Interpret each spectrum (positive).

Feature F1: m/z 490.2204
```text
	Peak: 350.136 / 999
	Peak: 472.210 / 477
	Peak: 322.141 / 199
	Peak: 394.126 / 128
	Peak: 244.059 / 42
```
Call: No confident match or formula. It comes off at 15.4 min.

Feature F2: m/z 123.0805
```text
	Peak: 79.019 / 999 "C5H3O+ loss of C3H8"
	Peak: 123.081 / 759 "precursor"
	Peak: 88.024 / 429
	Peak: 70.013 / 205
```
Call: Ion C8H11O+, likely [M+H]+ of C8H10O; structure open. It comes off at 15.5 min.

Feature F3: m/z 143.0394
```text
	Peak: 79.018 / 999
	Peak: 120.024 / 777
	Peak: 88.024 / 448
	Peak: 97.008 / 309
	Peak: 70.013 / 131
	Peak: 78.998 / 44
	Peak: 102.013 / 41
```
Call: Not annotated. It comes off at 15.7 min.

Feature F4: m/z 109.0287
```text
	Peak: 81.034 / 999 "C5H5O+ loss of CO"
	Peak: 109.029 / 304 "precursor"
	Peak: 86.007 / 77
	Peak: 81.070 / 56
```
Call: The ion is C6H5O2+. It comes off at 15.8 min.
Structure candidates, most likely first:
  1,4-benzoquinone, O=C1C=CC(=O)C=C1 as [M+H]+ 0.23
  1,2-Benzoquinone, O=C1C=CC=CC1=O as [M+H]+ 0.15
  5-Hydroxymethyl-2-furancarboxaldehyde, O=Cc1ccc(CO)o1 as [M+H-H2O]+ 0.14
  Pyrogallol, Oc1cccc(O)c1O as [M+H-H2O]+ 0.04
  Hydroxyquinol, Oc1ccc(O)c(O)c1 as [M+H-H2O]+ 0.03
  other 0.41

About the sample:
Acquired on: Q Exactive
Medium: SY
Run type: medium control
Extract: PBS
Title: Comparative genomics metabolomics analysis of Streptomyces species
